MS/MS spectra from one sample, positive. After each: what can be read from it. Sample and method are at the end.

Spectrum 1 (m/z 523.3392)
70.029:56[C3H4NO+] 70.066:37 81.070:48[C6H9+] 85.065:49[C5H9O+] 86.097:71[C5H12N+] 87.056:284[C3H7N2O+] 88.040:184[C3H6NO2+] 95.086:44[C7H11+] 107.086:63[C8H11+] 109.102:38 120.081:38 121.102:43[C9H13+] 133.061:999[C4H9N2O3+] 133.102:43[C10H13+] 134.065:36 135.118:37 145.102:44[C11H13+] 147.117:43[C11H15+] 159.117:55[C12H15+] 161.133:47[C12H17+] 173.133:37 180.102:41[C10H14NO2+] 184.074:52 319.243:38 337.253:145 452.281:53[C28H38NO4+ loss of H9NO3] 470.289:82 487.317:62[C28H43N2O5+ loss of 2 H2O]
Annotation: Likely formula C28H46N2O7 ([M+H]+, ion C28H47N2O7+). Likely class: Steroids and steroid derivatives. Confidence 0.95. It comes off at 3.3 min.

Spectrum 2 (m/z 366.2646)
81.070:163[C6H9+] 86.097:167[C5H12N+] 91.054:126[C7H7+] 95.086:237[C7H11+] 105.070:171[C8H9+] 107.086:159[C8H11+] 109.102:147[C8H13+] 126.022:188 161.096:157[C11H13O+] 187.113:151[C13H15O+] 225.164:230 227.144:135 243.175:417 244.191:136[C13H26NO3+] 245.154:134 267.175:471[C19H23O+ loss of C2H13NO3] 285.186:227[C19H25O2+ loss of C2H11NO2] 289.180:943[C18H25O3+ loss of C3H11NO] 290.184:136 291.159:236 303.196:634[C19H27O3+ loss of C2H9NO] 312.232:138[C21H30NO+ loss of 3 H2O] 327.040:208 331.191:471 345.051:361 348.253:196[C21H34NO3+ loss of H2O] 349.201:330 366.265:999[precursor]
Annotation: The ion is C21H36NO4+. Confidence 0.92. It comes off at 2.7 min.

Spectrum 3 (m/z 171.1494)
55.055:71[C4H7+] 72.045:603[C3H6NO+ loss of C6H13N] 79.055:36[C6H7+ loss of C3H12N2O] 83.086:191[C6H11+ loss of C3H8N2O] 84.045:417[C4H6NO+ loss of C5H13N] 86.097:483[C5H12N+ loss of C4H7NO] 88.953:90 89.071:872[C3H9N2O+ loss of C6H10] 93.070:60[C7H9+ loss of C2H10N2O] 107.086:92[C8H11+ loss of CH8N2O] 107.951:63 109.102:112[C8H13+ loss of CH6N2O] 120.024:74 122.020:186 125.097:62[C8H13O+ loss of CH6N2] 125.962:89 126.092:87[C7H12NO+ loss of C2H7N] 130.009:55 130.051:615 130.087:34 130.967:144 131.054:57 132.004:72 132.103:130 148.019:96 148.978:344 150.015:277 171.150:999[precursor]
Annotation: Likely formula C9H18N2O ([M+H]+, ion C9H19N2O+). Confidence 0.93. It comes off at 3.0 min.

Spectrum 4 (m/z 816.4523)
70.066:661[C4H8N+] 72.081:117[C4H10N+] 86.097:47[C5H12N+] 126.023:31 136.076:368[C8H10NO+] 169.134:314[C9H17N2O+] 170.137:35 180.102:31 197.130:171[C10H17N2O2+] 229.155:999[C11H21N2O3+] 230.159:109 265.119:172[C13H17N2O4+] 293.114:230[C14H17N2O5+] 294.117:50 392.183:62 425.277:62 462.268:32 489.235:39
Annotation: Likely formula C40H61N7O11 ([M+H]+, ion C40H62N7O11+). Likely class: Carboxylic acids and derivatives. Confidence 0.91. It comes off at 2.9 min.

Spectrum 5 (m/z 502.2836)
59.061:158 70.066:181[C4H8N+] 72.081:97[C4H10N+] 84.081:70[C5H10N+] 86.097:361[C5H12N+] 93.070:65[C7H9+] 95.086:86[C7H11+] 105.070:64[C8H9+] 107.086:67[C8H11+] 109.102:99[C8H13+] 121.101:68[C9H13+] 126.022:999[C2H8NO3S+] 133.102:76[C10H13+] 145.102:64[C11H13+] 159.092:92 159.117:145[C12H15+] 161.133:140[C12H17+] 199.149:75[C15H19+] 226.123:124[C15H16NO+] 281.227:145 305.227:129[C23H29+] 323.237:256[C23H31O+] 324.241:73 341.249:93[C23H33O2+] 378.125:123 379.131:97 448.252:111[C25H38NO4S+ loss of 3 H2O] 466.263:155[C25H40NO5S+ loss of 2 H2O]
Annotation: Likely formula C25H43NO7S ([M+H]+, ion C25H44NO7S+). Likely class: Steroids and steroid derivatives. Confidence 0.95. It comes off at 2.8 min.
Candidates for C25H43NO7S [M+H]+, with the chance of each: CC(CC(=O)NCCS(=O)(=O)O)C1CCC2C3C(O)C(O)C4CC(O)CCC4(C)C3CCC12C (in silico) (0.13) | CC(CC(=O)NCCS(=O)(=O)O)C1CCC2C3C(O)CC4CC(O)CCC4(C)C3CC(O)C12C (0.06) | CC12CCC(O)CC1CC(O)C1C2CCC2(C)C(C(CO)CC(=O)NCCS(=O)(=O)O)CCC12 (in silico) (0.03) | none of these (0.78)

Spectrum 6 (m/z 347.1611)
86.097:456[C5H12N+] 113.108:183[C6H13N2+] 146.061:286[C9H8NO+] 147.056:241[C8H7N2O+] 158.060:298[C10H8NO+] 184.077:212[C12H10NO+] 190.124:339[C12H16NO+] 205.160:224[C14H21O+] 219.077:351[C11H11N2O3+] 220.113:277[C16H14N+] 223.170:437 230.097:194[C17H12N+] 238.123:272[C16H16NO+] 248.108:565[C17H14NO+ loss of CH9NO4] 252.103:305[C16H14NO2+ loss of C2H9NO3] 258.092:410[C18H12NO+ loss of H11NO4] 265.159:298 266.119:813[C17H16NO2+ loss of CH7NO3] 269.129:197[C16H17N2O2+ loss of C2H6O3] 276.103:758[C18H14NO2+ loss of H9NO3] 286.144:367[C17H20NO3+ loss of CH3NO2] 287.139:438[C16H19N2O3+ loss of C2H4O2] 293.129:231[C18H17N2O2+ loss of 3 H2O] 294.113:643[C18H16NO3+ loss of 2 H2O + NH3] 312.124:434[C18H18NO4+ loss of H2O + NH3] 329.151:356[C18H21N2O4+ loss of H2O] 330.134:252[C18H20NO5+ loss of NH3] 347.160:999[precursor]
Annotation: Formula C18H22N2O5 ([M+H]+), rings plus double bonds: 9. No structure assigned. It comes off at 2.4 min.

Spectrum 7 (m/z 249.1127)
84.960:16 91.054:16[C7H7+] 128.063:24 129.070:88[C10H9+] 131.086:128[C10H11+] 133.065:15[C9H9O+] 133.102:14[C10H13+] 141.071:23[C11H9+] 143.086:31[C11H11+] 144.057:20 145.065:24[C10H9O+] 157.065:53[C11H9O+ loss of C3H8O3] 159.081:248[C11H11O+ loss of C3H6O3] 160.084:32 161.096:75[C11H13O+ loss of C3H4O3] 170.073:24 171.081:48[C12H11O+ loss of C2H6O3] 173.060:26[C11H9O2+ loss of C3H8O2] 187.076:203[C12H11O2+ loss of C2H6O2] 188.078:22 189.092:96[C12H13O2+ loss of C2H4O2] 199.077:35[C13H11O2+ loss of CH6O2] 204.079:103[C12H12O3+•] 216.079:36[C13H12O3+•] 219.102:21[C13H15O3+ loss of CH2O] 221.118:43[C13H17O3+ loss of CO] 231.102:79[C14H15O3+ loss of H2O] 249.113:999[precursor]
Annotation: The ion is C14H17O4+. Confidence 1.00. It comes off at 2.5 min.

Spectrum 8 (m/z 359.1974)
81.070:139[C6H9+] 93.070:87[C7H9+] 146.061:232[C9H8NO+] 147.056:151[C8H7N2O+] 158.060:327[C10H8NO+] 170.061:102[C11H8NO+] 172.076:104[C11H10NO+] 184.077:272[C12H10NO+] 196.077:117[C13H10NO+] 198.056:90[C12H8NO2+] 200.072:135[C12H10NO2+] 212.071:191[C13H10NO2+] 218.082:139[C12H12NO3+] 219.077:333[C11H11N2O3+] 230.081:108[C13H12NO3+] 282.149:141[C18H20NO2+ loss of C2H7NO2] 296.165:599[C19H22NO2+ loss of CH5NO2] 297.169:129 298.181:540[C19H24NO2+ loss of CH3NO2] 299.176:178[C18H23N2O2+ loss of C2H4O2] 306.150:122[C20H20NO2+ loss of 2 H2O + NH3] 313.192:88[C19H25N2O2+ loss of CH2O2] 324.160:999[C20H22NO3+ loss of H2O + NH3] 325.164:251 341.187:392[C20H25N2O3+ loss of H2O] 342.171:850[C20H24NO4+ loss of NH3] 343.174:201 359.197:348[precursor]
Annotation: Likely formula C20H26N2O4 ([M+H]+, ion C20H27N2O4+). Confidence 0.70. It comes off at 2.9 min.

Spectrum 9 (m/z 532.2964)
70.066:76 72.081:105 81.070:64 86.097:214 95.086:87 121.102:61 126.023:999[C2H8NO3S+] 157.102:101[C12H13+] 159.117:76[C12H15+] 196.028:83 199.149:88[C15H19+] 208.065:282[C7H14NO4S+] 209.133:127[C16H17+] 211.149:146[C16H19+] 225.164:88[C17H21+] 227.144:122[C16H19O+] 235.149:88[C18H19+] 253.159:101[C18H21O+] 317.227:215[C24H29+] 335.238:630[C24H31O+] 336.241:174 353.248:158[C24H33O2+] 460.253:162[C26H38NO4S+ loss of H8O4] 461.256:106[C23H41O7S+ loss of C3H5NO] 462.268:65 478.263:204[C26H40NO5S+ loss of 3 H2O] 479.267:75 496.274:62[C26H42NO6S+ loss of 2 H2O]
Annotation: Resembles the [M+H]+ spectrum of a known compound (CC(CCC(=O)NCCS(=O)(=O)O)C1CCC2C3C(O)CC4CC(=O)CCC4(C)C3CC(O)C12C, m/z 514.2833); the precursor differs by +H2O. Ion formula C26H46NO8S+. The scaffold is a hypothesis. It comes off at 2.8 min.

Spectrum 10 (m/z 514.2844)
70.065:79[C4H8N+] 86.097:117[C5H12N+] 95.086:68[C7H11+] 119.086:66[C9H11+] 121.102:72[C9H13+] 126.022:999[C2H8NO3S+] 133.102:78[C10H13+] 147.118:68[C11H15+] 157.101:86[C12H13+] 159.117:93[C12H15+] 183.118:68[C14H15+] 199.149:103[C15H19+] 208.064:261[C7H14NO4S+] 209.133:88[C16H17+] 211.149:81[C16H19+] 227.144:149[C16H19O+] 229.159:66[C16H21O+] 235.148:131[C18H19+] 253.159:116[C18H21O+] 317.227:224[C24H29+] 318.230:76 335.237:651[C24H31O+] 336.241:190 353.248:247[C24H33O2+] 460.252:201[C26H38NO4S+ loss of 3 H2O] 461.256:93 478.263:245[C26H40NO5S+ loss of 2 H2O] 479.265:110
Annotation: Likely formula C26H43NO7S ([M+H]+, ion C26H44NO7S+). Likely class: Steroids and steroid derivatives. Confidence 0.79. It comes off at 2.9 min.
Candidates for C26H43NO7S [M+H]+, with the chance of each: 7-oxo-taurodeoxycholate, CC(CCC(=O)NCCS(=O)(=O)O)C1CCC2C3C(=O)CC4CC(O)CCC4(C)C3CC(O)C12C (0.11) | CC(CCC(=O)NCCS(=O)(=O)O)C1CCC2C3C(=O)C(O)C4CC(O)CCC4(C)C3CCC12C (in silico) (0.06) | none of these (0.83)

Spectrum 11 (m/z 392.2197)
70.066:569[C4H8N+] 72.081:999[C4H10N+] 84.045:63[C4H6NO+] 84.081:67[C5H10N+] 86.097:746[C5H12N+] 104.053:42 117.103:206[C5H13N2O+] 120.081:231[C8H10N+] 129.103:44[C6H13N2O+] 136.076:78[C8H10NO+] 149.024:89[C8H5O3+] 166.087:97[C9H12NO2+] 182.082:80[C9H12NO3+] 183.113:48[C9H15N2O2+] 183.150:66[C10H19N2O+] 185.166:409[C10H21N2O+] 194.082:67[C10H12NO3+] 201.124:43[C9H17N2O3+] 211.108:111[C10H15N2O3+] 211.145:43[C11H19N2O2+] 213.160:153[C11H21N2O2+] 228.135:182[C10H18N3O3+] 276.135:59[C14H18N3O3+] 277.120:45[C14H17N2O4+] 279.134:180[C14H19N2O4+] 352.221:41 355.263:49 356.267:45
Annotation: Likely formula C20H29N3O5 ([M+H]+, ion C20H30N3O5+). Confidence 0.92. It comes off at 2.0 min.
Candidates for C20H29N3O5 [M+H]+, with the chance of each: Leu-Pro-Tyr, CC(C)CC(N)C(=O)N1CCCC1C(=O)NC(Cc1ccc(O)cc1)C(=O)O (0.06) | Ile-Pro-Tyr, CCC(C)C(N)C(=O)N1CCCC1C(=O)NC(Cc1ccc(O)cc1)C(=O)O (0.03) | Leu-Tyr-Pro, CC(C)CC(N)C(=O)NC(Cc1ccc(O)cc1)C(=O)N1CCCC1C(=O)O (0.03) | none of these (0.88)

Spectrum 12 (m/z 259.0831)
70.066:8 72.081:8 84.081:6 86.097:22 104.107:5 120.081:11 130.066:6[C9H8N+] 170.072:26[C10H8N3+ loss of C2H3NO3] 172.953:10 188.083:122[C10H10N3O+ loss of C2HNO2] 189.086:13 190.098:6 195.969:8 202.018:5 214.062:16[C11H8N3O2+ loss of CH3NO] 216.077:22[C11H10N3O2+ loss of HNCO] 231.088:6[C11H11N4O2+ loss of CO] 232.072:127[C11H10N3O3+ loss of HCN] 233.075:16 234.088:10 241.072:7[C12H9N4O2+ loss of H2O] 259.083:999[precursor]
Annotation: Likely formula C12H10N4O3 ([M+H]+, ion C12H11N4O3+). Likely class: Pteridines and derivatives. Confidence 0.85. It comes off at 1.9 min.
Candidates for C12H10N4O3 [M+H]+, with the chance of each: 11-hydroxylumichrome, Cc1cc2nc3[nH]c(=O)[nH]c(=O)c3nc2cc1CO (0.17) | 8-methoxy-7-methyl-1H-benzo[g]pteridine-2,4-dione, COc1cc2nc3[nH]c(=O)[nH]c(=O)c3nc2cc1C (0.04) | 8-(hydroxymethyl)-7-methyl-1H-benzo[g]pteridine-2,4-dione, Cc1cc2nc3c(=O)[nH]c(=O)nc-3[nH]c2cc1CO (in silico) (0.03) | none of these (0.76)

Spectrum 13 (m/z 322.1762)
69.070:93[C5H9+] 70.066:215[C4H8N+] 72.081:715[C4H10N+] 84.081:169[C5H10N+] 86.097:594[C5H12N+] 95.086:79[C7H11+] 102.055:130[C4H8NO2+] 110.072:117[C5H8N3+] 120.081:933[C8H10N+] 121.085:109 122.060:98[C7H8NO+] 124.076:829[C7H10NO+] 129.103:939[C6H13N2O+] 130.106:78 136.076:152[C8H10NO+] 138.092:118[C8H12NO+] 143.118:91[C7H15N2O+] 147.113:73[C6H15N2O2+] 157.097:207[C7H13N2O2+] 159.092:151[C10H11N2+] 163.087:130[C9H11N2O+] 166.087:476[C9H12NO2+] 173.093:79[C7H13N2O3+] 177.103:120[C10H13N2O+] 181.098:999[C9H13N2O2+] 197.064:377 205.098:87[C11H13N2O2+] 211.106:77
Annotation: Likely formula C16H23N3O4 ([M+H]+, ion C16H24N3O4+). Confidence 0.96. It comes off at 2.1 min.

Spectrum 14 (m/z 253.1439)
55.018:53[C3H3O+] 55.055:55[C4H7+] 67.055:136[C5H7+] 69.070:59[C5H9+] 79.055:278[C6H7+] 81.070:200[C6H9+] 83.049:120[C5H7O+] 91.054:240[C7H7+] 93.070:286[C7H9+] 95.086:83[C7H11+] 105.070:255[C8H9+] 107.086:75[C8H11+] 111.044:83[C6H7O2+] 119.086:217[C9H11+] 121.065:72[C8H9O+] 129.070:72[C10H9+] 133.102:105[C10H13+] 143.086:51[C11H11+] 145.102:186[C11H13+] 147.081:51[C10H11O+] 147.117:640[C11H15+] 148.121:82 161.133:79[C12H17+ loss of C2H4O4] 171.117:128[C13H15+ loss of CH6O4] 189.128:123[C13H17O+ loss of CH2O2 + H2O] 207.139:415[C13H19O2+ loss of CH2O2] 208.142:62 253.144:999[precursor]
Annotation: Likely formula C14H20O4 ([M+H]+, ion C14H21O4+). Confidence 0.86. It comes off at 2.2 min.

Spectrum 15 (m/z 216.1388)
72.081:29 173.084:45 176.972:41 186.092:32 188.108:103[C12H14NO+ loss of C2H4] 201.116:904[C13H15NO+•] 202.119:127 216.139:999[precursor]
Annotation: Likely formula C14H17NO ([M+H]+, ion C14H18NO+). Confidence 0.90. It comes off at 2.6 min.
Candidates for C14H17NO [M+H]+, with the chance of each: 6-methoxy-4a-methyl-1,2,3,4-tetrahydrocarbazole, COc1ccc2c(c1)C1(C)CCCCC1=N2 (0.06) | 7-methoxy-9-methyl-1,2,3,4-tetrahydrocarbazole, COc1ccc2c3c(n(C)c2c1)CCCC3 (0.05) | 8-methoxy-5-methyl-2,3,4,9-tetrahydro-1H-carbazole, COc1ccc(C)c2c3c([nH]c12)CCCC3 (0.05) | COc1cc2c3c(c1)c(C)c(C)n3CCC2 (0.04) | 8-methoxy-9-methyl-1,2,3,4-tetrahydrocarbazole, COc1cccc2c3c(n(C)c12)CCCC3 (0.04) | none of these (0.76)

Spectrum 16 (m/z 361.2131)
67.055:926[C5H7+] 81.070:784[C6H9+] 95.086:540[C7H11+] 109.102:935[C8H13+] 121.102:342[C9H13+] 146.061:569[C9H8NO+] 147.056:345[C8H7N2O+] 158.060:761[C10H8NO+] 166.087:341[C9H12NO2+] 170.061:412[C11H8NO+] 184.077:720[C12H10NO+] 196.077:705[C13H10NO+] 198.092:343[C13H12NO+] 210.092:334 212.071:347 218.082:916[C12H12NO3+] 219.077:812[C11H11N2O3+] 266.155:359[C18H20NO+ loss of C2H9NO3] 272.144:361[C20H18N+ loss of H11NO4] 280.170:476[C19H22NO+ loss of CH7NO3] 282.186:453[C19H24NO+ loss of CH5NO3] 283.181:571[C18H23N2O+ loss of C2H6O3] 290.155:580[C20H20NO+ loss of H9NO3] 308.165:545[C20H22NO2+ loss of 2 H2O + NH3] 325.192:376[C20H25N2O2+ loss of 2 H2O] 326.177:525[C20H24NO3+ loss of H2O + NH3] 343.203:999[C20H27N2O3+ loss of H2O] 361.214:681[precursor]
Annotation: Formula C20H28N2O4 ([M+H]+), rings plus double bonds: 8. No structure assigned. It comes off at 2.9 min.

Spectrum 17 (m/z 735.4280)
70.066:50[C4H8N+] 72.081:180[C4H10N+] 86.097:999[C5H12N+] 87.100:40 136.076:498[C8H10NO+] 137.080:37 180.102:70[C10H14NO2+] 185.165:62[C10H21N2O+] 187.108:176[C8H15N2O3+] 199.181:60[C11H23N2O+] 213.161:72[C11H21N2O2+] 215.103:126[C9H15N2O4+] 245.187:59[C12H25N2O3+] 249.160:316[C14H21N2O2+] 250.164:41 277.155:144[C15H21N2O3+] 279.098:95[C13H15N2O5+] 303.171:30 328.187:70[C15H26N3O5+] 378.166:52 392.182:298[C19H26N3O6+] 393.185:61 463.256:72 491.251:71[C24H35N4O7+]
Annotation: Likely formula C36H58N6O10 ([M+H]+, ion C36H59N6O10+). Likely class: Polypeptides. Confidence 0.94. It comes off at 3.1 min.

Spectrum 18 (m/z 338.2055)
70.066:95[C4H8N+] 72.081:56[C4H10N+] 84.081:74[C5H10N+] 86.097:102[C5H12N+] 93.070:20 110.072:37[C5H8N3+] 112.037:44[C3H7NNaO2+] 120.081:136[C8H10N+] 126.023:45 129.103:27[C6H13N2O+] 136.076:56[C8H10NO+] 154.084:172[C6H13NNaO2+] 164.069:64[C7H11NNaO2+] 182.082:57[C9H12NO3+] 225.121:538[C9H18N2NaO3+] 226.126:51 285.112:57 321.145:122 338.206:999[precursor]
Annotation: Likely formula C15H29N3O4 ([M+Na]+, ion C15H29N3NaO4+). Confidence 0.95. It comes off at 2.2 min.

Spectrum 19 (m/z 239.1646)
55.055:243[C4H7+] 67.055:412[C5H7+] 69.070:203[C5H9+] 71.050:263[C4H7O+] 79.055:513[C6H7+] 81.070:999[C6H9+] 83.049:141[C5H7O+] 85.065:300[C5H9O+] 91.054:456[C7H7+] 93.070:867[C7H9+] 95.086:596[C7H11+] 97.065:222[C6H9O+] 105.070:752[C8H9+] 107.086:650[C8H11+] 109.065:246[C7H9O+] 109.102:190[C8H13+] 119.086:973[C9H11+] 121.102:394[C9H13+] 133.102:480[C10H13+] 135.081:181[C9H11O+] 135.117:272[C10H15+] 145.102:290[C11H13+ loss of C3H10O3] 147.118:169[C11H15+ loss of C3H8O3] 159.117:151[C12H15+ loss of C2H8O3] 161.133:472[C12H17+ loss of C2H6O3] 175.149:202[C13H19+ loss of CH2O2 + H2O] 221.154:208[C14H21O2+ loss of H2O] 239.165:334[precursor]
Annotation: Level 4: C14H23O3+. It comes off at 2.3 min.

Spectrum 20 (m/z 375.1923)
146.061:280[C9H8NO+] 147.056:435[C8H7N2O+] 158.060:263[C10H8NO+] 184.077:250[C12H10NO+] 196.077:277[C13H10NO+] 208.134:999[C12H18NO2+] 212.071:226[C13H10NO2+] 219.077:524[C11H11N2O3+] 224.071:253 258.128:234[C19H16N+] 276.139:292[C19H18NO+ loss of CH9NO4] 286.123:221[C20H16NO+ loss of H11NO4] 294.150:477[C19H20NO2+ loss of CH7NO3] 296.166:333[C19H22NO2+ loss of CH5NO3] 297.160:406[C18H21N2O2+ loss of C2H6O3] 304.134:418[C20H18NO2+ loss of H9NO3] 311.176:229[C19H23N2O2+ loss of CH2O2 + H2O] 312.160:223[C19H22NO3+ loss of CH5NO2] 314.176:342[C19H24NO3+ loss of CH3NO2] 315.170:314[C18H23N2O3+ loss of C2H4O2] 321.160:403[C20H21N2O2+ loss of 3 H2O] 322.145:792[C20H20NO3+ loss of 2 H2O + NH3] 330.244:343 339.171:575[C20H23N2O3+ loss of 2 H2O] 340.155:599[C20H22NO4+ loss of H2O + NH3] 357.182:565[C20H25N2O4+ loss of H2O] 358.166:276[C20H24NO5+ loss of NH3] 375.192:559[precursor]
Annotation: The ion is C20H27N2O5+. Confidence 0.94. It comes off at 3.0 min.

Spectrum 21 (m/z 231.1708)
55.055:59[C4H7+] 72.081:999[C4H10N+] 73.084:59 83.086:44[C6H11+] 86.097:259[C5H12N+] 107.086:31 121.102:67[C9H13+] 131.086:32 132.102:80[C6H14NO2+ loss of C5H9NO] 149.097:50[C10H13O+ loss of CH10N2O2] 167.107:55[C10H15O2+ loss of CH8N2O] 215.143:31 231.171:42[precursor]
Annotation: The ion is C11H23N2O3+. Likely class: Carboxylic acids and derivatives. Confidence 1.00. It comes off at 2.2 min.

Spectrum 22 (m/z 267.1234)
79.055:31 93.070:41[C7H9+] 129.070:61[C10H9+] 131.086:97[C10H11+] 159.081:192[C11H11O+] 161.096:52[C11H13O+] 171.081:43[C12H11O+ loss of C2H8O4] 187.076:180[C12H11O2+ loss of C2H8O3] 189.092:76[C12H13O2+ loss of C2H6O3] 204.079:77 207.139:158 219.102:34 231.102:57[C14H15O3+ loss of 2 H2O] 249.113:999[C14H17O4+ loss of H2O] 250.116:174
Annotation: Likely formula C14H18O5 ([M+H]+, ion C14H19O5+). Confidence 0.91. It comes off at 2.4 min.

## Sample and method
Organism: Mus musculus
Acquired on: Q-Exactive
Preparation in this study: Fecal pellets extracted in 50:50 methanol-water, dried, resuspended; Vanquish UPLC with C18 Kinetex column, Q Exactive, water/acetonitrile with 0.1% formic acid.
Material: feces
Title: assorted dataset
Tags: hypoxia atherosclerosis sleep apnea
MassIVE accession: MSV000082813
